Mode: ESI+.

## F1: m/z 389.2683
TALL (above 50% of base peak) at m/z 353.2471 [C24H33O2+ (loss of 2 H2O)].
MEDIUM (15-50%) at m/z 81.0704 [C6H9+]	95.0859 [C7H11+]	105.0702 [C8H9+]	107.0858 [C8H11+]	133.1010 [C10H13+]	145.1011 [C11H13+]	147.1168 [C11H15+]	157.1012 [C12H13+]	159.1169 [C12H15+]	197.1324 [C15H17+]	199.1482 [C15H19+]	211.1481 [C16H19+]	243.1380 [C16H19O2+]	307.2416 [C23H31+ (loss of CH6O4)]	317.2263 [C24H29+ (loss of H8O4)]	325.2523 [C23H33O+ (loss of CH2O2 + H2O)]	335.2367 [C24H31O+ (loss of 3 H2O)]	371.2575 [C24H35O3+ (loss of H2O)]	389.2688 [C24H37O4+ precursor].
SHORT (below 15%) at m/z 161.1321 [C12H17+]	185.1324 [C14H17+].
The ion is C24H37O4+. Class: Steroids and steroid derivatives. Eluted at 247 s.

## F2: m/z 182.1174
TALL (above 50% of base peak) at m/z 122.0966 [C8H12N+ (loss of C2H4O2)].
MEDIUM (15-50%) at m/z 182.1178 [C10H16NO2+ precursor].
SHORT (below 15%) at m/z 55.0186	108.0809	121.1013	123.1000	136.0759	136.1118	164.0704	164.1069 [C10H14NO+ (loss of H2O)].
The ion is C10H16NO2+. Eluted at 247 s.

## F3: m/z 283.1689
TALL (above 50% of base peak) at m/z 131.0855 [C10H11+]	237.1637 [C18H21+ (loss of CH2O2)]	283.1690 [C19H23O2+ precursor].
MEDIUM (15-50%) at m/z 119.0857 [C9H11+]	181.1012 [C14H13+]	222.1400 [C17H18+•]	268.1454 [C18H20O2+•].
SHORT (below 15%) at m/z 81.0704 [C6H9+]	93.0704 [C7H9+]	95.0858 [C7H11+]	107.0858 [C8H11+]	143.0852 [C11H11+]	145.1014 [C11H13+]	155.0856 [C12H11+]	157.1008 [C12H13+]	169.1005 [C13H13+]	183.1163 [C14H15+]	195.1170 [C15H15+ (loss of C4H8O2)]	208.1243	209.1321 [C16H17+ (loss of C3H6O2)]	223.1475 [C17H19+ (loss of C2H4O2)]	238.1668.
The ion is C19H23O2+. Eluted at 250 s.

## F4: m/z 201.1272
TALL (above 50% of base peak) at m/z 201.1273 [C14H17O+ precursor].
MEDIUM (15-50%) at m/z 131.0856 [C10H11+ (loss of C4H6O)]	145.1009 [C11H13+ (loss of C3H4O)]	155.0856 [C12H11+ (loss of C2H6O)]	159.1168 [C12H15+ (loss of C2H2O)]	171.1162 [C13H15+ (loss of CH2O)]	173.0958 [C12H13O+ (loss of C2H4)]	173.1322 [C13H17+ (loss of CO)]	183.1164 [C14H15+ (loss of H2O)].
SHORT (below 15%) at m/z 56.9655	105.0701 [C8H9+ (loss of C6H8O)]	107.0855 [C8H11+ (loss of C6H6O)]	117.0702 [C9H9+ (loss of C5H8O)]	119.0858 [C9H11+ (loss of C5H6O)]	141.0694 [C11H9+ (loss of C3H8O)]	143.0854 [C11H11+ (loss of C3H6O)]	157.1007 [C12H13+ (loss of C2H4O)]	159.0798 [C11H11O+ (loss of C3H6)]	170.1087 [C13H14+•]	172.0885 [C12H12O+•]	179.0729	188.0771.
The ion is C14H17O+. Eluted at 240 s.

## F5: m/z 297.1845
TALL (above 50% of base peak) at m/z 209.1323 [C16H17+ (loss of C4H8O2)]	251.1791 [C19H23+ (loss of CH2O2)]	297.1845 [C20H25O2+ precursor].
MEDIUM (15-50%) at m/z 173.1324 [C13H17+].
SHORT (below 15%) at m/z 95.0495	111.0443 [C6H7O2+]	113.0598 [C6H9O2+]	125.0598 [C7H9O2+]	131.0853 [C10H11+]	143.0855 [C11H11+]	147.1167 [C11H15+]	159.1167	167.0854 [C13H11+]	169.1011 [C13H13+]	181.1009 [C14H13+]	187.1478 [C14H19+]	197.1323 [C15H17+]	199.1480	210.1357	237.1270 [C17H17O+ (loss of C3H8O)]	252.1826	279.1741 [C20H23O+ (loss of H2O)].
C20H25O2+; most likely C20H24O2 as [M+H]+. No structure assigned. Eluted at 244 s.
Ranked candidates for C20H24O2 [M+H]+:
- CC(C)c1ccc2c(c1)CCC1C3=C(CCC21C)C(=O)OC3 (0.44)
- not listed (0.56)

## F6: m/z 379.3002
TALL (above 50% of base peak) at m/z 379.2989 [C27H39O+ precursor].
MEDIUM (15-50%) at m/z 81.0704 [C6H9+]	95.0860 [C7H11+]	109.1015 [C8H13+]	143.0858 [C11H11+]	145.1007 [C11H13+]	211.1481 [C16H19+]	251.1782	253.1951 [C19H25+]	299.1251	333.1520	361.2895 [C27H37+ (loss of H2O)].
SHORT (below 15%) at m/z 83.0860 [C6H11+]	107.0856 [C8H11+]	121.1011 [C9H13+]	157.1012 [C12H13+]	159.1168 [C12H15+]	171.1169 [C13H15+]	183.1169 [C14H15+]	197.1324 [C15H17+]	223.1470	237.1636 [C18H21+].
The ion is C27H39O+. Class: Steroids and steroid derivatives. Eluted at 242 s.

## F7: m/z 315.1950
TALL (above 50% of base peak) at m/z 147.0803 [C10H11O+]	269.1897 [C19H25O+ (loss of CH2O2)]	315.1955 [C20H27O3+ precursor].
MEDIUM (15-50%) at m/z 175.1116 [C12H15O+]	251.1792 [C19H23+ (loss of CH2O2 + H2O)].
SHORT (below 15%) at m/z 95.0860 [C7H11+]	107.0858 [C8H11+]	109.1015 [C8H13+]	119.0857 [C9H11+]	121.1013 [C9H13+]	133.1009 [C10H13+]	145.1010 [C11H13+]	147.1166 [C11H15+]	149.0960 [C10H13O+]	157.1011 [C12H13+]	161.0960 [C11H13O+]	187.1117 [C13H15O+]	195.1167 [C15H15+]	213.1270 [C15H17O+]	227.1425 [C16H19O+ (loss of C4H8O2)]	270.1931	297.1847 [C20H25O2+ (loss of H2O)].
The ion is C20H27O3+. Eluted at 239 s.

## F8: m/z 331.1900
TALL (above 50% of base peak) at m/z 267.1742 [C19H23O+ (loss of CH2O2 + H2O)]	285.1845 [C19H25O2+ (loss of CH2O2)]	331.1896 [C20H27O4+ precursor].
MEDIUM (15-50%) at m/z 161.1325 [C12H17+]	211.1118 [C15H15O+]	313.1791 [C20H25O3+ (loss of H2O)].
SHORT (below 15%) at m/z 81.0704 [C6H9+]	95.0856 [C7H11+]	105.0704 [C8H9+]	107.0857 [C8H11+]	109.1014 [C8H13+]	133.1012 [C10H13+]	135.1168 [C10H15+]	145.1017 [C11H13+]	147.1169 [C11H15+]	159.1168 [C12H15+]	187.1117 [C13H15O+]	191.1062 [C12H15O2+]	209.1326 [C16H17+]	211.1469	268.1774	288.1233.
C20H27O4+; most likely C20H26O4 as [M+H]+. No structure assigned. Eluted at 242 s.
Ranked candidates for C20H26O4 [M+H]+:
- 15-Hydroxy-7-oxodehydroabietic acid, CC(C)(O)c1ccc2c(c1)C(=O)CC1C(C)(C(=O)O)CCCC21C (0.34)
- C=C1C(=O)C23CCC4C(C)(C(=O)O)CCCC4(C)C2=CCC1(O)C3 (0.09)
- C=C(CO)c1ccc2c(c1)C(O)CC1C(C)(C(=O)O)CCCC21C (0.07)
- C=C1C(=O)C23CC1CC=C2C1(C)CCCC(C)(C(=O)O)C1C(O)C3 (0.04)
- not listed (0.46)

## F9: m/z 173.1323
TALL (above 50% of base peak) at m/z 173.1324 [C13H17+ precursor].
MEDIUM (15-50%) at m/z 131.0858 [C10H11+ (loss of C3H6)]	145.1011 [C11H13+ (loss of C2H4)].
SHORT (below 15%) at m/z 52.9001	55.0549 [C4H7+]	67.0549 [C5H7+]	81.0703 [C6H9+ (loss of C7H8)]	91.0549 [C7H7+ (loss of C6H10)]	93.0704 [C7H9+ (loss of C6H8)]	97.0235	105.0701 [C8H9+ (loss of C5H8)]	109.1014 [C8H13+ (loss of C5H4)]	117.0700 [C9H9+ (loss of C4H8)]	119.0850 [C9H11+ (loss of C4H6)]	122.0195	129.0694 [C10H9+ (loss of C3H8)]	144.0915	145.0648	150.0141	158.1088 [C12H14+•].
The ion is C13H17+. Eluted at 243 s.
Ranked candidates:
- 4,6,7-trimethyl-1,2,3,4-tetrahydronaphthalen-1-ol, Cc1cc2c(cc1C)C(O)CCC2C as [M+H-H2O]+ (0.05)
- 2,2,4,7-tetramethyl-1,3-dihydroinden-1-ol, Cc1ccc(C)c2c1CC(C)(C)C2O as [M+H-H2O]+ (0.04)
- 1,1,6-Trimethyl-1,2-dihydronaphthalene, Cc1ccc2c(c1)C=CCC2(C)C as [M+H]+ (0.03)
- not listed (0.88)

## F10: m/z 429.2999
TALL (above 50% of base peak) at m/z 411.2910 [C27H39O3+ (loss of H2O)]	429.3037 [C27H41O4+ precursor].
MEDIUM (15-50%) at m/z 81.0704 [C6H9+]	95.0859 [C7H11+]	107.0858 [C8H11+]	109.1014 [C8H13+]	121.1011 [C9H13+]	131.0858 [C10H11+]	133.1009 [C10H13+]	145.1010 [C11H13+]	147.1166 [C11H15+]	157.1006 [C12H13+]	159.1164 [C12H15+]	171.1166 [C13H15+]	180.1013	185.1317 [C14H17+]	197.1325 [C15H17+]	199.1483 [C15H19+]	253.1946 [C19H25+]	365.2868	393.2779 [C27H37O2+ (loss of 2 H2O)]	412.2928.
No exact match. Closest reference: Gitoxigenin, CC12CCC(O)CC1CCC1C2CCC2(C)C(C3=CC(=O)OC3)C(O)CC12O ([M+H-H2O]+ 373.2373), shifted by +56.0626 (+C4H8). (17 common, 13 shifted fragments) That gives C27H41O4+. The link is tentative. Eluted at 240 s.

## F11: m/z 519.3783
TALL (above 50% of base peak) at m/z 84.0813 [C5H10N+]	519.3793 [C30H51N2O5+ precursor].
MEDIUM (15-50%) at m/z 129.1024 [C6H13N2O+]	159.1171 [C12H15+]	255.2102 [C19H27+]	309.2558	319.2412	483.3586 [C30H47N2O3+ (loss of 2 H2O)]	501.3723.
SHORT (below 15%) at m/z 81.0704 [C6H9+]	93.0704 [C7H9+]	107.0859 [C8H11+]	121.1017 [C9H13+]	130.0866 [C6H12NO2+]	135.1171 [C10H15+]	145.1007 [C11H13+]	147.1149	161.1323 [C12H17+]	185.1326 [C14H17+]	199.1482 [C15H19+]	227.1794 [C17H23+]	337.2518.
The ion is C30H51N2O5+. Class: Steroids and steroid derivatives. Eluted at 242 s.

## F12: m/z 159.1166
TALL (above 50% of base peak) at m/z 159.1168 [C12H15+ precursor].
MEDIUM (15-50%) at m/z 117.0701 [C9H9+ (loss of C3H6)]	131.0856 [C10H11+ (loss of C2H4)].
SHORT (below 15%) at m/z 55.9352	56.9656	67.0550 [C5H7+ (loss of C7H8)]	72.9378	91.0547 [C7H7+ (loss of C5H8)]	93.0707 [C7H9+ (loss of C5H6)]	105.0702 [C8H9+ (loss of C4H6)]	117.9596	119.0858 [C9H11+ (loss of C3H4)]	128.9508	129.0702 [C10H9+ (loss of C2H6)]	130.0782	132.0890	135.9696	143.0833	144.0934 [C11H12+•]	145.0403	146.9618	153.9557.
The ion is C12H15+. Eluted at 249 s.
Ranked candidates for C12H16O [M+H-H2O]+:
- 4,6-dimethyl-1,2,3,4-tetrahydronaphthalen-1-ol, Cc1ccc2c(c1)C(C)CCC2O (0.09)
- 1,6-dimethyl-3,4-dihydro-2H-naphthalen-1-ol, Cc1ccc2c(c1)CCCC2(C)O (0.09)
- 4,5-dimethyl-1,2,3,4-tetrahydronaphthalen-1-ol, Cc1cccc2c1C(C)CCC2O (0.05)
- 2,2,5-trimethyl-1,3-dihydroinden-1-ol, Cc1ccc2c(c1)CC(C)(C)C2O (0.03)
- not listed (0.74)

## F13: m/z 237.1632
TALL (above 50% of base peak) at m/z 131.0856 [C10H11+]	237.1643 [C18H21+ precursor].
MEDIUM (15-50%) at m/z 91.0546 [C7H7+]	119.0858 [C9H11+]	133.1015 [C10H13+]	145.1013 [C11H13+ (loss of C7H8)]	181.1010 [C14H13+ (loss of C4H8)]	195.1168 [C15H15+ (loss of C3H6)].
SHORT (below 15%) at m/z 56.9655	81.0705 [C6H9+]	93.0703 [C7H9+]	95.0863 [C7H11+]	105.0705 [C8H9+]	107.0860 [C8H11+]	117.0703 [C9H9+]	129.0701 [C10H9+]	143.0860 [C11H11+ (loss of C7H10)]	167.0849 [C13H11+ (loss of C5H10)]	177.1276	181.0863	209.1332 [C16H17+ (loss of C2H4)]	222.1408 [C17H18+•].
The ion is C18H21+. Eluted at 241 s.

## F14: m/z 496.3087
TALL (above 50% of base peak) at m/z 108.0481 [C3H10NOS+]	414.3001 [C26H40NO3+ (loss of CH6O2S)].
MEDIUM (15-50%) at m/z 98.0605 [C5H8NO+]	335.2373 [C24H31O+]	378.2785 [C26H36NO+]	396.2902 [C26H38NO2+]	432.3100 [C26H42NO4+ (loss of CH4OS)]	478.2994 [C27H44NO4S+ (loss of H2O)]	496.3081 [C27H46NO5S+ precursor].
SHORT (below 15%) at m/z 90.0379 [C3H8NS+]	92.0533 [C3H10NS+]	95.0859 [C7H11+]	100.0761 [C5H10NO+]	119.0854 [C9H11+]	121.1007 [C9H13+]	209.1340	251.1765	317.2253	353.2481 [C24H33O2+]	442.2768 [C27H40NO2S+ (loss of 3 H2O)]	460.2878 [C27H42NO3S+ (loss of 2 H2O)]	479.3020.
The ion is C27H46NO5S+. Class: Steroids and steroid derivatives. Eluted at 244 s.

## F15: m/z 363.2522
TALL (above 50% of base peak) at m/z 253.1947 [C19H25+]	327.2319 [C22H31O2+ (loss of 2 H2O)].
MEDIUM (15-50%) at m/z 81.0704 [C6H9+]	107.0858 [C8H11+]	119.0856 [C9H11+]	133.1010 [C10H13+]	145.1012 [C11H13+]	147.1163 [C11H15+]	159.1168 [C12H15+]	229.1221	271.2057 [C19H27O+ (loss of C3H8O3)]	275.1270	281.2264 [C21H29+ (loss of CH6O4)]	299.1644	299.2369 [C21H31O+ (loss of CH2O2 + H2O)]	309.2207 [C22H29O+ (loss of 3 H2O)]	317.1744	345.1678	345.2060	345.2419 [C22H33O3+ (loss of H2O)].
SHORT (below 15%) at m/z 105.0701 [C8H9+]	173.1327 [C13H17+].
The ion is C22H35O4+. Eluted at 243 s.

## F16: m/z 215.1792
TALL (above 50% of base peak) at m/z 215.1792 [C16H23+ precursor].
MEDIUM (15-50%) at m/z 133.1011 [C10H13+ (loss of C6H10)]	159.1167 [C12H15+ (loss of C4H8)].
SHORT (below 15%) at m/z 67.0548 [C5H7+]	69.0705 [C5H9+]	81.0704 [C6H9+]	83.0861 [C6H11+]	93.0703 [C7H9+]	95.0860 [C7H11+]	105.0701 [C8H9+]	107.0858 [C8H11+]	109.1015 [C8H13+]	119.0857 [C9H11+ (loss of C7H12)]	121.1013 [C9H13+ (loss of C7H10)]	131.0853 [C10H11+ (loss of C6H12)]	135.1166 [C10H15+ (loss of C6H8)]	145.1010 [C11H13+ (loss of C5H10)]	147.1166 [C11H15+ (loss of C5H8)]	149.1326 [C11H17+ (loss of C5H6)]	173.1322 [C13H17+ (loss of C3H6)]	187.1480 [C14H19+ (loss of C2H4)]	191.0880.
The ion is C16H23+. Eluted at 247 s.

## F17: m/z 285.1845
TALL (above 50% of base peak) at m/z 285.1844 [C19H25O2+ precursor].
MEDIUM (15-50%) at m/z 95.0860 [C7H11+]	109.1015 [C8H13+]	135.0803 [C9H11O+]	147.0800 [C10H11O+]	163.0752 [C10H11O2+]	189.0907 [C12H13O2+ (loss of C7H12)]	197.1314	239.1790 [C18H23+ (loss of CH2O2)]	267.1744 [C19H23O+ (loss of H2O)].
SHORT (below 15%) at m/z 81.0704 [C6H9+]	93.0703 [C7H9+]	107.0858 [C8H11+]	119.0855 [C9H11+]	131.0857 [C10H11+]	144.1016	145.1014 [C11H13+]	157.1013 [C12H13+]	159.1167 [C12H15+]	161.0598 [C10H9O2+]	169.1009 [C13H13+]	211.1485 [C16H19+ (loss of C3H6O2)].
The ion is C19H25O2+. Eluted at 246 s.

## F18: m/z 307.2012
TALL (above 50% of base peak) at m/z 182.1175 [C10H16NO2+].
MEDIUM (15-50%) at m/z 122.0965 [C8H12N+]	247.1802 [C15H23N2O+ (loss of C2H4O2)].
SHORT (below 15%) at m/z 83.0861 [C6H11+]	126.0914 [C7H12NO+]	164.1069 [C10H14NO+]	183.1209	307.2014 [C17H27N2O3+ precursor].
Ion formula probably C17H27N2O3+. Eluted at 246 s.

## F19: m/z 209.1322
TALL (above 50% of base peak) at m/z 167.0855 [C13H11+ (loss of C3H6)]	209.1324 [C16H17+ precursor].
MEDIUM (15-50%) at m/z 181.1011 [C14H13+ (loss of C2H4)].
SHORT (below 15%) at m/z 56.9655	57.0705	81.0702	141.0696	149.0596	153.0694 [C12H9+ (loss of C4H8)]	165.0698 [C13H9+ (loss of C3H8)]	166.0770	168.0888	179.0855 [C14H11+ (loss of C2H6)]	180.0930 [C14H12+•]	193.1006	194.1089 [C15H14+•]	207.1163.
The ion is C16H17+. May be an in-source fragment. Eluted at 245 s.

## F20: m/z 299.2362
TALL (above 50% of base peak) at m/z 281.2260 [C21H29+ (loss of H2O)]	299.2366 [C21H31O+ precursor].
MEDIUM (15-50%) at m/z 109.1014 [C8H13+]	121.1012 [C9H13+]	135.1168 [C10H15+]	145.1010 [C11H13+]	147.1167 [C11H15+]	159.1167 [C12H15+]	201.1634 [C15H21+ (loss of C6H10O)]	253.1949 [C19H25+ (loss of C2H6O)].
SHORT (below 15%) at m/z 81.0703 [C6H9+]	93.0703 [C7H9+]	95.0860 [C7H11+]	107.0858 [C8H11+]	133.1013 [C10H13+]	161.1324 [C12H17+]	171.1165 [C13H15+]	173.1325 [C13H17+]	185.1324 [C14H17+]	211.1481 [C16H19+ (loss of C5H12O)]	241.1946 [C18H25+ (loss of C3H6O)]	271.2418 [C20H31+ (loss of CO)].
The ion is C21H31O+. Eluted at 241 s.

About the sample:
Organism or sample type: Rattus norvegicus
Mass spectrometer: Q Exactive
Sample: method: C18 reverse phase, positive mode, Q Exactive; time: time point 2; material: feces; strain: Sprague Dawley; treatment: prebiotic diet (GOS and polydextrose); extract: methanol-water methanol-water (1:1); latitude and longitude as deposited: 42.06 N, 87.67 W
Study: ONR Primary - Stool and Plasma
Keywords: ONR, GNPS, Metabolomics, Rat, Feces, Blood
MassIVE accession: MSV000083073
